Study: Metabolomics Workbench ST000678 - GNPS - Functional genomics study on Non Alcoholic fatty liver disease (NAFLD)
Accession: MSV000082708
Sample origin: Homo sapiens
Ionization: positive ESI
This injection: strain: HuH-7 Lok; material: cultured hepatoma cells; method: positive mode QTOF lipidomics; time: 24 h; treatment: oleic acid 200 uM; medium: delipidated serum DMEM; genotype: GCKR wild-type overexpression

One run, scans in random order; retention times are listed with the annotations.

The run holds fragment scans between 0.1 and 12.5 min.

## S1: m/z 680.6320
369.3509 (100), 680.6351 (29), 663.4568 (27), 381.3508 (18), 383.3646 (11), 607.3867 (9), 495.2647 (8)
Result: Fragments are those of a cholesteryl ester. Mass fits CE 19:2, C46H78O2, as [M+NH4]+. RT 10.8 min.
Peaks: m/z 680.6351 C46H82NO2+ precursor | m/z 383.3646 C28H47+ | m/z 381.3508 C28H45+ | m/z 369.3509 C27H45+

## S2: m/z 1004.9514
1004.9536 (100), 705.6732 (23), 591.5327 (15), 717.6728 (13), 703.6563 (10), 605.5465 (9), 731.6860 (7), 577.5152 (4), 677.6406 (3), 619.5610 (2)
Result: triacylglycerol; TG 61:1; C64H122O6; [M+NH4]+. Sum composition; the individual chains are not resolved. RT 12.0 min.
Peaks: m/z 1004.9536 C64H126NO6+ precursor | m/z 731.6860 C48H91O4+ | m/z 717.6728 C47H89O4+ | m/z 705.6732 C46H89O4+ | m/z 703.6563 C46H87O4+ | m/z 677.6406 C44H85O4+ | m/z 605.5465 C39H73O4+ | m/z 591.5327 C38H71O4+ | m/z 577.5152 C37H69O4+

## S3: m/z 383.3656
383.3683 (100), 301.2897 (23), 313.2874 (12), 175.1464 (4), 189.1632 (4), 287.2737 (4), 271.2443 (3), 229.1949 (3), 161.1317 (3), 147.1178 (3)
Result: Ion formula C28H47+; adduct and structure open. Likely class: Steroids and steroid derivatives. RT 11.0 min.
Peaks: m/z 383.3683 C28H47+ precursor | m/z 313.2874 C23H37+ (loss of C5H10) | m/z 301.2897 C22H37+ (loss of C6H10) | m/z 287.2737 C21H35+ (loss of C7H12) | m/z 229.1949 C17H25+ | m/z 189.1632 C14H21+ | m/z 161.1317 C12H17+ | m/z 147.1178 C11H15+

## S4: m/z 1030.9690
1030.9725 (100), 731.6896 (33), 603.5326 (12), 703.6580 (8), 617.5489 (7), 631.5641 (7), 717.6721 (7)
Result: Ion C66H128NO6+, likely [M+NH4]+ of C66H124O6; structure open. Likely class: Glycerolipids. RT 12.0 min.
Peaks: m/z 1030.9725 C66H128NO6+ precursor | m/z 731.6896 C48H91O4+ | m/z 717.6721 C47H89O4+ | m/z 703.6580 C46H87O4+ | m/z 631.5641 C41H75O4+ | m/z 617.5489 C40H73O4+ | m/z 603.5326 C39H71O4+

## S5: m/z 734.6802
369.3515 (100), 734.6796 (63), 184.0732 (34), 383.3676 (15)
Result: CE 23:3, C50H84O2, [M+NH4]+; cholesteryl ester by its class-specific fragments. RT 11.2 min.
Peaks: m/z 734.6796 C50H88NO2+ precursor | m/z 383.3676 C28H47+ | m/z 369.3515 C27H45+

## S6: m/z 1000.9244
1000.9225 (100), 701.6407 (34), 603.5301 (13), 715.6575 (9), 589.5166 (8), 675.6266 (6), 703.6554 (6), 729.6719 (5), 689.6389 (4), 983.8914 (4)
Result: triacylglycerol; TG 61:3; C64H118O6; [M+NH4]+. Sum composition; the individual chains are not resolved. RT 11.5 min.
Peaks: m/z 1000.9225 C64H122NO6+ precursor | m/z 729.6719 C48H89O4+ | m/z 715.6575 C47H87O4+ | m/z 703.6554 C46H87O4+ | m/z 701.6407 C46H85O4+ | m/z 675.6266 C44H83O4+ | m/z 589.5166 C38H69O4+

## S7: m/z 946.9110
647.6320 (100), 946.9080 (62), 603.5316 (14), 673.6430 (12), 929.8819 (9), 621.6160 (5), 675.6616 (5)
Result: Best ion formula, uncertain: C61H120NO5+. RT 11.8 min.
Peaks: m/z 946.9080 C61H120NO5+ precursor | m/z 675.6616 C45H87O3+ | m/z 647.6320 C43H83O3+ | m/z 621.6160 C41H81O3+

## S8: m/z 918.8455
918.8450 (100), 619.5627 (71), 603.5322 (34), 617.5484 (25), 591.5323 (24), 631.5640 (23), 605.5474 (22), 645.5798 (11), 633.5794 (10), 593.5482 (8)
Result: triacylglycerol; TG 55:2; C58H108O6; [M+NH4]+. Sum composition; the individual chains are not resolved. RT 10.9 min.
Peaks: m/z 918.8450 C58H112NO6+ precursor | m/z 645.5798 C42H77O4+ | m/z 633.5794 C41H77O4+ | m/z 631.5640 C41H75O4+ | m/z 619.5627 C40H75O4+ | m/z 617.5484 C40H73O4+ | m/z 605.5474 C39H73O4+ | m/z 603.5322 C39H71O4+ | m/z 593.5482 C38H73O4+ | m/z 591.5323 C38H71O4+

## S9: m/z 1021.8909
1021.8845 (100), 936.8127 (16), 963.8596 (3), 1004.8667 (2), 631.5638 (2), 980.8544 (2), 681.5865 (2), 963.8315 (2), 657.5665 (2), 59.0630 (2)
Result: Ion formula C65H117N2O6+; adduct and structure open. Another ion of the same compound would help confirm this. RT 10.8 min.
Peaks: m/z 1021.8845 C65H117N2O6+ precursor | m/z 1004.8667 C65H114NO6+ (loss of NH3) | m/z 980.8544 C62H112N2O6+• | m/z 963.8596 C63H113NO5+• | m/z 963.8315 C63H111O6+ (loss of C2H6N2) | m/z 936.8127 C64H106NO3+ (loss of CH11NO3) | m/z 681.5865 C45H77O4+ | m/z 657.5665 C42H75NO4+•

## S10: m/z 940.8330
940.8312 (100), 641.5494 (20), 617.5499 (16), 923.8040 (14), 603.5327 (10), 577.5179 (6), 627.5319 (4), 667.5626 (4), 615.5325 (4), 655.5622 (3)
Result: Lipid: TG 57:5 (C60H106O6, [M+NH4]+). RT 10.6 min.
Peaks: m/z 940.8312 C60H110NO6+ precursor | m/z 923.8040 C60H107O6+ (loss of NH3) | m/z 667.5626 C44H75O4+ | m/z 655.5622 C43H75O4+ | m/z 641.5494 C42H73O4+ | m/z 627.5319 C41H71O4+ | m/z 617.5499 C40H73O4+ | m/z 615.5325 C40H71O4+ | m/z 603.5327 C39H71O4+ | m/z 577.5179 C37H69O4+

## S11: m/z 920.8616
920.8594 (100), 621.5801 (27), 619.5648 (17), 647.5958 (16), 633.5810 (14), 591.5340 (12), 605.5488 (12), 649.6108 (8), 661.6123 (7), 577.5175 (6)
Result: triacylglycerol; TG 55:1; C58H110O6; [M+NH4]+. Only the total of carbons and double bonds is known. RT 11.2 min.
Peaks: m/z 920.8594 C58H114NO6+ precursor | m/z 661.6123 C43H81O4+ | m/z 649.6108 C42H81O4+ | m/z 647.5958 C42H79O4+ | m/z 633.5810 C41H77O4+ | m/z 621.5801 C40H77O4+ | m/z 619.5648 C40H75O4+ | m/z 605.5488 C39H73O4+ | m/z 591.5340 C38H71O4+ | m/z 577.5175 C37H69O4+

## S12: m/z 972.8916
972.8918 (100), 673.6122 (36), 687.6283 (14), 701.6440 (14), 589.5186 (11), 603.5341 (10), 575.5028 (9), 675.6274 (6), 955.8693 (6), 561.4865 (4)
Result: triacylglycerol; TG 59:3; C62H114O6; [M+NH4]+. Sum composition; the individual chains are not resolved. RT 11.2 min.
Peaks: m/z 972.8918 C62H118NO6+ precursor | m/z 955.8693 C62H115O6+ (loss of NH3) | m/z 701.6440 C46H85O4+ | m/z 687.6283 C45H83O4+ | m/z 675.6274 C44H83O4+ | m/z 673.6122 C44H81O4+ | m/z 603.5341 C39H71O4+ | m/z 589.5186 C38H69O4+ | m/z 575.5028 C37H67O4+ | m/z 561.4865 C36H65O4+

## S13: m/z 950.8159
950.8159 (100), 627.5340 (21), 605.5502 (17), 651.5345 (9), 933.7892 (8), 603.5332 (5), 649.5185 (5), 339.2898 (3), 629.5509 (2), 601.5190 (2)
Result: [M+NH4]+ of TG 58:7, C61H104O6 (rule-based lipid annotation). Only the total of carbons and double bonds is known. RT 10.5 min.
Peaks: m/z 950.8159 C61H108NO6+ precursor | m/z 933.7892 C61H105O6+ (loss of NH3) | m/z 651.5345 C43H71O4+ | m/z 649.5185 C43H69O4+ | m/z 629.5509 C41H73O4+ | m/z 627.5340 C41H71O4+ | m/z 605.5502 C39H73O4+ | m/z 603.5332 C39H71O4+ | m/z 601.5190 C39H69O4+ | m/z 339.2898 C21H39O3+

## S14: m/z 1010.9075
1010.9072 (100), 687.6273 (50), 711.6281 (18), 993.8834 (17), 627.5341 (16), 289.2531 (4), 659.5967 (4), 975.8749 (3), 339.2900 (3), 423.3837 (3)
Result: triacylglycerol; TG 62:5; C65H116O6; [M+NH4]+. RT 11.2 min.
Peaks: m/z 1010.9072 C65H120NO6+ precursor | m/z 993.8834 C65H117O6+ (loss of NH3) | m/z 975.8749 C65H115O5+ (loss of H2O + NH3) | m/z 711.6281 C47H83O4+ | m/z 687.6273 C45H83O4+ | m/z 659.5967 C43H79O4+ | m/z 627.5341 C41H71O4+ | m/z 423.3837 C27H51O3+ | m/z 339.2900 C21H39O3+ | m/z 289.2531 C20H33O+

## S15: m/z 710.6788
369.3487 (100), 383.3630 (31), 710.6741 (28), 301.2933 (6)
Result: cholesteryl ester; CE 21:1; C48H84O2; [M+NH4]+. RT 11.4 min.

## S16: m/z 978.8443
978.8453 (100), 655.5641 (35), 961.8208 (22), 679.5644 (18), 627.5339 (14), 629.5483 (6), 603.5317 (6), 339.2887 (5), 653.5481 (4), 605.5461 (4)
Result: [M+NH4]+ of TG 60:7, C63H108O6 (rule-based lipid annotation). Sum composition; the individual chains are not resolved. RT 10.7 min.
Peaks: m/z 978.8453 C63H112NO6+ precursor | m/z 961.8208 C63H109O6+ (loss of NH3) | m/z 679.5644 C45H75O4+ | m/z 655.5641 C43H75O4+ | m/z 653.5481 C43H73O4+ | m/z 629.5483 C41H73O4+ | m/z 627.5339 C41H71O4+ | m/z 605.5461 C39H73O4+ | m/z 603.5317 C39H71O4+ | m/z 339.2887 C21H39O3+

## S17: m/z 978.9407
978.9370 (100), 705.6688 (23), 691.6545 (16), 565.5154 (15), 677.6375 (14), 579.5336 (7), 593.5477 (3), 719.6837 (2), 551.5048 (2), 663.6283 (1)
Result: [M+NH4]+ of TG 59:0, C62H120O6 (rule-based lipid annotation). Sum composition; the individual chains are not resolved. RT 12.0 min.
Peaks: m/z 978.9370 C62H124NO6+ precursor | m/z 663.6283 C43H83O4+ | m/z 593.5477 C38H73O4+ | m/z 579.5336 C37H71O4+ | m/z 565.5154 C36H69O4+ | m/z 551.5048 C35H67O4+

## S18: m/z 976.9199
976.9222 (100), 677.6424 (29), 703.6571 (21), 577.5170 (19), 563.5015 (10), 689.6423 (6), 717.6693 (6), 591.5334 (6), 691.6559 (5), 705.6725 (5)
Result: triacylglycerol; TG 59:1; C62H118O6; [M+NH4]+. Sum composition; the individual chains are not resolved. RT 11.7 min.
Peaks: m/z 976.9222 C62H122NO6+ precursor | m/z 705.6725 C46H89O4+ | m/z 703.6571 C46H87O4+ | m/z 691.6559 C45H87O4+ | m/z 689.6423 C45H85O4+ | m/z 677.6424 C44H85O4+ | m/z 591.5334 C38H71O4+ | m/z 577.5170 C37H69O4+ | m/z 563.5015 C36H67O4+

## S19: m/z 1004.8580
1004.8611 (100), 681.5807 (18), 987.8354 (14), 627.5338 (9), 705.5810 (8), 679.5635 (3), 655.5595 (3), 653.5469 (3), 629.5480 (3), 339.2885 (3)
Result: [M+NH4]+ of TG 62:8, C65H110O6 (rule-based lipid annotation). RT 10.7 min.
Peaks: m/z 1004.8611 C65H114NO6+ precursor | m/z 987.8354 C65H111O6+ (loss of NH3) | m/z 705.5810 C47H77O4+ | m/z 681.5807 C45H77O4+ | m/z 679.5635 C45H75O4+ | m/z 653.5469 C43H73O4+ | m/z 629.5480 C41H73O4+ | m/z 627.5338 C41H71O4+ | m/z 339.2885 C21H39O3+

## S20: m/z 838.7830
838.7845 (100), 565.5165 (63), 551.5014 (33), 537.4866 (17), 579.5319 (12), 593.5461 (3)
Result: Lipid: TG 49:0 (C52H100O6, [M+NH4]+). Only the total of carbons and double bonds is known. RT 10.7 min.
Peaks: m/z 838.7845 C52H104NO6+ precursor | m/z 593.5461 C38H73O4+ | m/z 579.5319 C37H71O4+ | m/z 565.5165 C36H69O4+ | m/z 551.5014 C35H67O4+ | m/z 537.4866 C34H65O4+

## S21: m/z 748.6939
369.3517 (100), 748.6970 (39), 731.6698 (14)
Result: Level 3: CE 24:3 | C51H86O2 | [M+NH4]+. RT 11.3 min.
Peaks: m/z 748.6970 C51H90NO2+ precursor | m/z 731.6698 C51H87O2+ (loss of NH3) | m/z 369.3517 C27H45+

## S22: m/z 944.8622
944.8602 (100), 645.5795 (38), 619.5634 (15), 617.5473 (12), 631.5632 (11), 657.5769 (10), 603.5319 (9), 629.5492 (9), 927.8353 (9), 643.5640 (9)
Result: Level 3: TG 57:3 | C60H110O6 | [M+NH4]+. RT 11.0 min.
Peaks: m/z 944.8602 C60H114NO6+ precursor | m/z 927.8353 C60H111O6+ (loss of NH3) | m/z 657.5769 C43H77O4+ | m/z 645.5795 C42H77O4+ | m/z 643.5640 C42H75O4+ | m/z 631.5632 C41H75O4+ | m/z 629.5492 C41H73O4+ | m/z 619.5634 C40H75O4+ | m/z 617.5473 C40H73O4+ | m/z 603.5319 C39H71O4+

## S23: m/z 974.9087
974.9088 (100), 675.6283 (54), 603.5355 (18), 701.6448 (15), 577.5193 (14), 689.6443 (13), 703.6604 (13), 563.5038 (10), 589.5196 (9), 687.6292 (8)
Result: triacylglycerol; TG 59:2; C62H116O6; [M+NH4]+. RT 11.4 min.
Peaks: m/z 974.9088 C62H120NO6+ precursor | m/z 703.6604 C46H87O4+ | m/z 701.6448 C46H85O4+ | m/z 689.6443 C45H85O4+ | m/z 687.6292 C45H83O4+ | m/z 675.6283 C44H83O4+ | m/z 603.5355 C39H71O4+ | m/z 589.5196 C38H69O4+ | m/z 577.5193 C37H69O4+ | m/z 563.5038 C36H67O4+

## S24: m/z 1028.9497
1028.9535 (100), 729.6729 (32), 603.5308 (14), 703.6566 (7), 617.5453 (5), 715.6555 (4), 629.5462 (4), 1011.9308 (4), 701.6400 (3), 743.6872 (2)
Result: Ion C66H126NO6+, likely [M+NH4]+ of C66H122O6; structure open. RT 11.7 min.
Peaks: m/z 1028.9535 C66H126NO6+ precursor | m/z 1011.9308 C66H123O6+ (loss of NH3) | m/z 743.6872 C49H91O4+ | m/z 729.6729 C48H89O4+ | m/z 715.6555 C47H87O4+ | m/z 703.6566 C46H87O4+ | m/z 701.6400 C46H85O4+ | m/z 629.5462 C41H73O4+ | m/z 603.5308 C39H71O4+

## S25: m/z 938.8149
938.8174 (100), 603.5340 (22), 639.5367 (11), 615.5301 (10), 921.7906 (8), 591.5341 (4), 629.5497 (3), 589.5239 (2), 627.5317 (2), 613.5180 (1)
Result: Lipid: TG 57:6 (C60H104O6, [M+NH4]+). Only the total of carbons and double bonds is known. RT 10.5 min.
Peaks: m/z 938.8174 C60H108NO6+ precursor | m/z 921.7906 C60H105O6+ (loss of NH3) | m/z 639.5367 C42H71O4+ | m/z 629.5497 C41H73O4+ | m/z 627.5317 C41H71O4+ | m/z 615.5301 C40H71O4+ | m/z 613.5180 C40H69O4+ | m/z 603.5340 C39H71O4+ | m/z 591.5341 C38H71O4+

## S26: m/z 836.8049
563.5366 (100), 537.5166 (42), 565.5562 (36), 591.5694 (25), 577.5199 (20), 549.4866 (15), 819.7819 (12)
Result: Best ion formula, uncertain: C53H106NO5+. RT 10.9 min.
Peaks: m/z 819.7819 C53H103O5+ (loss of NH3) | m/z 591.5694 C39H75O3+ | m/z 565.5562 C37H73O3+ | m/z 563.5366 C37H71O3+

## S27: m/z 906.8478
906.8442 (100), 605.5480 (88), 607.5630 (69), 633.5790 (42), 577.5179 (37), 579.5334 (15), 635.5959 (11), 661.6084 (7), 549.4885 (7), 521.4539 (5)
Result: [M+NH4]+ of TG 54:1, C57H108O6 (rule-based lipid annotation). RT 11.1 min.
Peaks: m/z 906.8442 C57H112NO6+ precursor | m/z 661.6084 C43H81O4+ | m/z 635.5959 C41H79O4+ | m/z 633.5790 C41H77O4+ | m/z 607.5630 C39H75O4+ | m/z 605.5480 C39H73O4+ | m/z 579.5334 C37H71O4+ | m/z 577.5179 C37H69O4+ | m/z 549.4885 C35H65O4+ | m/z 521.4539 C33H61O4+

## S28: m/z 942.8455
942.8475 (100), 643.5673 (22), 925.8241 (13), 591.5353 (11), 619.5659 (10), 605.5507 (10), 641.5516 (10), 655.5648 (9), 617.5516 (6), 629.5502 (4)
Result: [M+NH4]+ of TG 57:4, C60H108O6 (rule-based lipid annotation). RT 10.8 min.
Peaks: m/z 942.8475 C60H112NO6+ precursor | m/z 925.8241 C60H109O6+ (loss of NH3) | m/z 655.5648 C43H75O4+ | m/z 643.5673 C42H75O4+ | m/z 641.5516 C42H73O4+ | m/z 629.5502 C41H73O4+ | m/z 619.5659 C40H75O4+ | m/z 617.5516 C40H73O4+ | m/z 605.5507 C39H73O4+ | m/z 591.5353 C38H71O4+

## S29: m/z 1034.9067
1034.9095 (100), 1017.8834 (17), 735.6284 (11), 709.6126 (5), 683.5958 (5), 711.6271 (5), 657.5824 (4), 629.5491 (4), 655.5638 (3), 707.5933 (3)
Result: Ion C67H120NO6+, likely [M+NH4]+ of C67H116O6; structure open. Likely class: Glycerolipids. RT 11.0 min.
Peaks: m/z 1034.9095 C67H120NO6+ precursor | m/z 1017.8834 C67H117O6+ (loss of NH3) | m/z 735.6284 C49H83O4+ | m/z 711.6271 C47H83O4+ | m/z 709.6126 C47H81O4+ | m/z 707.5933 C47H79O4+ | m/z 683.5958 C45H79O4+ | m/z 657.5824 C43H77O4+ | m/z 655.5638 C43H75O4+ | m/z 629.5491 C41H73O4+

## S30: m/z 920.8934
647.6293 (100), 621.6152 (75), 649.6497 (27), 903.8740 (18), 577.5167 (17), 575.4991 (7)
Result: Best ion formula, uncertain: C59H118NO5+. RT 11.8 min.
Peaks: m/z 903.8740 C59H115O5+ (loss of NH3) | m/z 649.6497 C43H85O3+ | m/z 647.6293 C43H83O3+ | m/z 621.6152 C41H81O3+
